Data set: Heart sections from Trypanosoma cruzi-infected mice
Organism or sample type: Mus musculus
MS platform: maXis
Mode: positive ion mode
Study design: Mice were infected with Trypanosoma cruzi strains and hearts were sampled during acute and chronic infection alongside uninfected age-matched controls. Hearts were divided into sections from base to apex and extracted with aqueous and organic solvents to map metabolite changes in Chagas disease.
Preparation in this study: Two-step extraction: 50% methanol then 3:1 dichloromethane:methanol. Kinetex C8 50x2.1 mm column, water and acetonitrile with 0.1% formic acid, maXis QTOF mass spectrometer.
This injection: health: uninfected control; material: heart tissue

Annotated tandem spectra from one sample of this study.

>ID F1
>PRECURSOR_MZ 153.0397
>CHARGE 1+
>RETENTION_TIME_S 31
1) 82.040 237 C3H4N3+ (loss of C2HNO2)
2) 83.024 188 C3H3N2O+ (loss of C2H2N2O)
3) 88.986 146
4) 107.001 318
5) 108.018 153 C4H2N3O+ (loss of CH3NO)
6) 110.034 1000 C4H4N3O+ (loss of HNCO)
7) 124.012 172 C4H2N3O2+ (loss of CH3N)
8) 125.002 224
9) 135.028 250 C5H3N4O+ (loss of H2O)
10) 153.042 377
-> Likely formula C5H4N4O2 ([M+H]+, ion C5H5N4O2+).
Candidates for C5H4N4O2 [M+H]+, with the chance of each: Oxypurinol, O=c1nc2[nH][nH]cc-2c(=O)[nH]1, p=0.09 | 1,4-dihydro-[1,2,4]triazolo[1,5-a]pyrimidine-2,5-dione, O=c1ccn2[nH]c(=O)nc2[nH]1, p=0.06 | not listed, p=0.85

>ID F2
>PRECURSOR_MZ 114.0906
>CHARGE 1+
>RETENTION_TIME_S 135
1) 79.053 397 C6H7+ (loss of H2O + NH3)
2) 90.946 174
3) 96.082 132
4) 114.092 1000 precursor
-> Composition C6H12NO+; not identified further.

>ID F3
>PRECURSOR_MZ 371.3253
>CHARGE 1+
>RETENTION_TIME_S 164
1) 81.069 86 C6H9+
2) 85.028 194 C4H5O2+
3) 85.101 42 C6H13+
4) 95.085 65 C7H11+
5) 123.080 63 C8H11O+
6) 154.022 64
7) 211.205 47 C14H27O+
8) 268.263 1000 C17H34NO+
9) 269.268 214
-> Composition C21H43N2O3+; not identified further.

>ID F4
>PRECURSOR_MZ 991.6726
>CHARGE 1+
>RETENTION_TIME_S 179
1) 86.096 156 C5H12N+
2) 104.106 400 C5H14NO+
3) 124.999 95
4) 184.073 1000
5) 185.077 63
6) 496.340 374
7) 497.344 88
8) 991.672 48 precursor
-> Composition C48H101N2O14P2+; not identified further.

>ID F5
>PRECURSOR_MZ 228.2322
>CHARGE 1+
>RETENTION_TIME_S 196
1) 79.054 40 C6H7+
2) 81.073 44
3) 88.076 55 C4H10NO+
4) 93.068 37 C7H9+
5) 102.090 152 C5H12NO+
6) 107.060 51
7) 111.082 34
8) 130.114 35
9) 186.187 57
10) 228.232 1000 precursor
-> Likely formula C14H29NO ([M+H]+, ion C14H30NO+).
Candidates for C14H29NO [M+H]+, with the chance of each: Tetradecanamide, CCCCCCCCCCCCCC(N)=O, p=0.30 | N-decylbutanamide, CCCCCCCCCCNC(=O)CCC, p=0.14 | N-dodecylacetamide, CCCCCCCCCCCCNC(C)=O, p=0.07 | N-ethyldodecanamide, CCCCCCCCCCCC(=O)NCC, p=0.03 | 7-methyl-N-pentyloctanamide, CCCCCNC(=O)CCCCCC(C)C (in silico), p=0.03 | not listed, p=0.43

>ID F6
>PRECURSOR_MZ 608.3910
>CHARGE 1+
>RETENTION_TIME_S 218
1) 81.070 62 C6H9+
2) 86.096 344 C5H12N+
3) 98.984 40 H4O4P+
4) 125.000 333
5) 184.073 1000
6) 185.079 76 C9H13O4+
7) 467.374 56 C28H51O5+
8) 608.391 98 precursor
-> Composition C30H59NO9P+; not identified further. Class: Glycerophospholipids.

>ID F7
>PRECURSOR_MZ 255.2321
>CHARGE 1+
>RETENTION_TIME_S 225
1) 79.054 1000 C6H7+
2) 81.068 785 C6H9+
3) 83.087 584
4) 93.070 508 C7H9+
5) 95.049 392 C6H7O+
6) 95.084 916 C7H11+
7) 97.065 731 C6H9O+
8) 107.085 408 C8H11+
9) 219.207 423 C16H27+ (loss of 2 H2O)
10) 237.222 408 C16H29O+ (loss of H2O)
-> Composition C16H31O2+; not identified further.

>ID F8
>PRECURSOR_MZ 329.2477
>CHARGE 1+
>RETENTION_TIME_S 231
1) 79.054 976 C6H7+
2) 81.069 434 C6H9+
3) 91.053 688 C7H7+
4) 93.069 513 C7H9+
5) 105.071 1000 C8H9+
6) 107.086 623 C8H11+
7) 117.070 487 C9H9+
8) 119.085 601 C9H11+
9) 131.088 294
10) 145.101 414 C11H13+
-> Composition C22H33O2+; not identified further.
